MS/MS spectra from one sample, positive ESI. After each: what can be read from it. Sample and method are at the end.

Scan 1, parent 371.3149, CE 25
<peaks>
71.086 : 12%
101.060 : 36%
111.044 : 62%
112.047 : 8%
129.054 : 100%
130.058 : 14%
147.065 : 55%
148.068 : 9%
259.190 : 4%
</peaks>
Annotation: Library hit: Di(2-ethylhexyl) adipate; C22H42O4; [M+H]+; CCCCC(CC)COC(=O)CCCCC(=O)OCC(CC)CCCC. Compound class: Lipids and lipid-like molecules > Fatty Acyls. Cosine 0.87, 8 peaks. tR 24.7 min.
Peak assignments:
- 71.086 C5H11+
- 101.060 C5H9O2+
- 111.044 C6H7O2+
- 129.054 C6H9O3+
- 147.065 C6H11O4+
- 259.190 C14H27O4+

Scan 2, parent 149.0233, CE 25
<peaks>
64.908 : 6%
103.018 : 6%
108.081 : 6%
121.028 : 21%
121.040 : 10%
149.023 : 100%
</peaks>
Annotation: The ion is C8H5O3+. May be an in-source fragment. tR 24.8 min.
Peak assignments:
- 121.028 C7H5O2+
- 149.023 C8H5O3+ (precursor)

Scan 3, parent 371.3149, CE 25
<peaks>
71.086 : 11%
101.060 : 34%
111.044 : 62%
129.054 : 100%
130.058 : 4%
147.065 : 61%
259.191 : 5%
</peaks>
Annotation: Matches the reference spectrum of Di(2-ethylhexyl) adipate. Formula C22H42O4, ion [M+H]+, structure O=C(CCCCC(=O)OCC(CC)CCCC)OCC(CC)CCCC. Stereochemistry is not determined. Compound class: Lipids and lipid-like molecules > Fatty Acyls. tR 24.8 min.
Peak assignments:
- 71.086 C5H11+
- 101.060 C5H9O2+
- 111.044 C6H7O2+
- 129.054 C6H9O3+
- 147.065 C6H11O4+
- 259.191 C14H27O4+

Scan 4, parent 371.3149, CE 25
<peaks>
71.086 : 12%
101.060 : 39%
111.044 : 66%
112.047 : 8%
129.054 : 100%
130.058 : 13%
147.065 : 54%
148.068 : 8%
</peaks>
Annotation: C22H42O4, seen as [M+H]+. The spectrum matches Di(2-ethylhexyl) adipate, C(C)CCC(CC)COC(=O)CCCCC(=O)OCC(CC)CCCC (MSI level 2). Compound class: Fatty Acyls. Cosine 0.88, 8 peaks. tR 24.8 min.
Peak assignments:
- 71.086 C5H11+
- 101.060 C5H9O2+
- 111.044 C6H7O2+
- 129.054 C6H9O3+
- 147.065 C6H11O4+

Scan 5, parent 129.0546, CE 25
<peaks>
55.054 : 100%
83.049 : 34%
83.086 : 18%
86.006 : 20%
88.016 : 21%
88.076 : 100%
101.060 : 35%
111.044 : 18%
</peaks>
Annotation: The ion is C6H9O3+. May be an in-source fragment. tR 24.8 min.
Peak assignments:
- 55.054 C4H7+
- 83.049 C5H7O+
- 101.060 C5H9O2+
- 111.044 C6H7O2+

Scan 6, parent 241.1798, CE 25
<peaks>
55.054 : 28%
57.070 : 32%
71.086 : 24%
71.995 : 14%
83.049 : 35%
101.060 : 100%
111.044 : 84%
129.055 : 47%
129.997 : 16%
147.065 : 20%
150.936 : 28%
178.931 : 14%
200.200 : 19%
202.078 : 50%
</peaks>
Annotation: The ion is C14H25O3+. tR 24.9 min.
Peak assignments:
- 55.054 C4H7+
- 57.070 C4H9+
- 71.086 C5H11+
- 83.049 C5H7O+
- 101.060 C5H9O2+
- 111.044 C6H7O2+
- 129.055 C6H9O3+

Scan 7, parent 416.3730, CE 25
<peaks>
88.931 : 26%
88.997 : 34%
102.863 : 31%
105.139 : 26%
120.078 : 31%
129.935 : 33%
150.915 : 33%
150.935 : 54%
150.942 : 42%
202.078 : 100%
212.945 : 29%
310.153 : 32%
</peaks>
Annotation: Unassigned. tR 24.9 min.

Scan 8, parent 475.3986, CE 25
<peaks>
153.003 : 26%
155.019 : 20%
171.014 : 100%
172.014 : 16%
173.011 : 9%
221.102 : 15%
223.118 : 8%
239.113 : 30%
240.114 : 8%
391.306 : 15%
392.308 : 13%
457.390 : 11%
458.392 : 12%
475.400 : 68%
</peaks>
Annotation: No annotation. tR 25.0 min.

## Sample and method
Source: Homo sapiens
Mass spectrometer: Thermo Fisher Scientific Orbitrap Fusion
Clinical group: maternal vitamin D deficient (25-D <20 ng/mL)
Material: breast milk
Extract: methanol
Run details: vitamin d status: Low; sample source: Maternal Breast Milk MS Ionization
Study: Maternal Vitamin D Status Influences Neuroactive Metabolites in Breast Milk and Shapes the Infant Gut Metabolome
